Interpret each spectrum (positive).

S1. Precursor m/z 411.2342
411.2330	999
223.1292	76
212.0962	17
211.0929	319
Ion C20H36NaO7+, likely [M+Na]+ of C20H36O7; structure open. RT = 9.5 min

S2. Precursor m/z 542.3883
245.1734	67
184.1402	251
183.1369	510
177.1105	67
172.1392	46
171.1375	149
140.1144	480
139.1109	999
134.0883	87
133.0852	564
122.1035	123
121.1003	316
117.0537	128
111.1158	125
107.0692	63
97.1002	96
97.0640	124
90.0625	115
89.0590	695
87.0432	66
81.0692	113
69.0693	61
Ion C26H56NO10+, likely [M+NH4]+ of C26H52O10; structure open. RT = 7.5 min

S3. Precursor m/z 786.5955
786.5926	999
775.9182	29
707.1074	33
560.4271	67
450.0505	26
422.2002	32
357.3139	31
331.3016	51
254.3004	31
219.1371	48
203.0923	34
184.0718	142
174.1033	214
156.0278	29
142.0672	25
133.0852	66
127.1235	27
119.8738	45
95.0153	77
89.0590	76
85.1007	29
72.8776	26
Lipid: PC 36:2 (C44H84NO8P, [M+H]+). RT = 10.8 min

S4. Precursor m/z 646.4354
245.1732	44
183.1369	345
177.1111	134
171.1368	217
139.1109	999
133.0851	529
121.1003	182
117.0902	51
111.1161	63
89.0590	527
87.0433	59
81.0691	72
Ion C30H64NO13+, likely [M+NH4]+ of C30H60O13; structure open. Class: Fatty Acyls. RT = 7.6 min

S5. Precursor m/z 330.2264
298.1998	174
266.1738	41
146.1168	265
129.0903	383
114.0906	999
Ion C17H32NO5+, likely [M+H]+ of C17H31NO5; structure open. Class: Fatty Acyls. RT = 7.3 min

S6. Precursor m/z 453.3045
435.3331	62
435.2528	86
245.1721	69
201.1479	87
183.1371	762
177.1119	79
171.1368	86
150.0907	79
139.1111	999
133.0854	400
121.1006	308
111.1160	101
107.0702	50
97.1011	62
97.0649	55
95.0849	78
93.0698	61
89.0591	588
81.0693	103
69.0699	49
Ion C22H45O9+, likely [M+H]+ of C22H44O9; structure open. RT = 7.4 min

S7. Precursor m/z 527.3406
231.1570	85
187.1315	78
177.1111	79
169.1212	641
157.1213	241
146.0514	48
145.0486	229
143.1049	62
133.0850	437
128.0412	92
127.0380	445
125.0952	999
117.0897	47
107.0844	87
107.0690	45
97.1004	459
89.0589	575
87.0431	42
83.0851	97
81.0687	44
Composition C25H51O11+; not identified further. This ion alone may not settle the call. RT = 6.9 min

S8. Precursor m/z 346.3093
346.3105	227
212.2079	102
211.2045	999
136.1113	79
Ion C23H40NO+, likely [M]+ of C23H40NO; structure open. Class: Benzene and substituted derivatives. RT = 8.6 min.
Possible structures for C23H40NO [M]+ (probability): CCCCCCCCCCC(=O)CCC[N+](C)(C)Cc1ccccc1 (in silico) (0.17) | none of these (0.83)

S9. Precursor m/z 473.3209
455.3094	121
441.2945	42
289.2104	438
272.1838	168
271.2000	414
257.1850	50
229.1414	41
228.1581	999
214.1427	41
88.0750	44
Level 4: C24H44N2O7 | [M+H]+. RT = 7.2 min

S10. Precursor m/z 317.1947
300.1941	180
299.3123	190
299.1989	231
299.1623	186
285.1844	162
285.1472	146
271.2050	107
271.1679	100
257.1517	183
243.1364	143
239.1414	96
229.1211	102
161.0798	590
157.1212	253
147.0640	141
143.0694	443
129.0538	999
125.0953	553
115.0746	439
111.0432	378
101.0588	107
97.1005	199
Ion C16H29O6+, likely [M+H]+ of C16H28O6; structure open. Class: Fatty Acyls. RT = 8.9 min

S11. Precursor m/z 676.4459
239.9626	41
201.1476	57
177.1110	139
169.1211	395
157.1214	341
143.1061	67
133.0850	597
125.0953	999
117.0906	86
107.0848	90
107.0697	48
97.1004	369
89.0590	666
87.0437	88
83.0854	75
Ion C31H66NO14+, likely [M+NH4]+ of C31H62O14; structure open. Class: Fatty Acyls. RT = 7.1 min.
Possible structures for C31H62O14 [M+NH4]+ (probability): COC(=O)CCCCCCCOCCOCCOCCOCCOCCOCCOCCOCCOCCOCCOCCO (in silico) (0.13) | none of these (0.87)

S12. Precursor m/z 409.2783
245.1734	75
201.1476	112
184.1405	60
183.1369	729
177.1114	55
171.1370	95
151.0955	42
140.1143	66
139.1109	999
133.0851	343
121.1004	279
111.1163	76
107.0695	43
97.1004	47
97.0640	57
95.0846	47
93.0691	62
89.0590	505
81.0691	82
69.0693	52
Ion C20H41O8+, likely [M+H]+ of C20H40O8; structure open. RT = 7.3 min

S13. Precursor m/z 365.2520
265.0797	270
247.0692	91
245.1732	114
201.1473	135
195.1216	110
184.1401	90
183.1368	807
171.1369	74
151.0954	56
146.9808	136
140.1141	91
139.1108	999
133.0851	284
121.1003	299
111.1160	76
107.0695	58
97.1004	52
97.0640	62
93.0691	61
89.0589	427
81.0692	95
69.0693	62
Ion C18H37O7+, likely [M+H]+ of C18H36O7; structure open. RT = 7.3 min

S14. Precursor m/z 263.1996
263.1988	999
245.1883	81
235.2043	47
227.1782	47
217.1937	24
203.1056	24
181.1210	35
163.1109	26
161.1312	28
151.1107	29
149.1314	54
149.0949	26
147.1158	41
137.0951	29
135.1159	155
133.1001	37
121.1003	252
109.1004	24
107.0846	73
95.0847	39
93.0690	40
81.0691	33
Composition C17H27O2+; not identified further. RT = 9.4 min

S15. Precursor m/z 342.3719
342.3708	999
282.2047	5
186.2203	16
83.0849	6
Composition C22H48NO+; not identified further. RT = 8.6 min

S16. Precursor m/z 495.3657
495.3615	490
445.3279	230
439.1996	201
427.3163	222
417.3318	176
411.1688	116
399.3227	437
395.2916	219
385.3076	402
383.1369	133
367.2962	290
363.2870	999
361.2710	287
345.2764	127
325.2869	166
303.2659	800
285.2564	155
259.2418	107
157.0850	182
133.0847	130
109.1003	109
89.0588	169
Ion C29H51O6+, likely [M+H]+ of C29H50O6; structure open. RT = 11.2 min

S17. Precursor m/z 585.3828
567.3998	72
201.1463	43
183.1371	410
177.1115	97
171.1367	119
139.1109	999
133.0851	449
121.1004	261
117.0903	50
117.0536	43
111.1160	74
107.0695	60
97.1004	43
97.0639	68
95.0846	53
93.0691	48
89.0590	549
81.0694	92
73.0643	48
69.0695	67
Ion C28H57O12+, likely [M+H]+ of C28H56O12; structure open. RT = 7.6 min

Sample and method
Source given for the study: environmental samples
MS platform: LTQ Orbitrap Elite
Sample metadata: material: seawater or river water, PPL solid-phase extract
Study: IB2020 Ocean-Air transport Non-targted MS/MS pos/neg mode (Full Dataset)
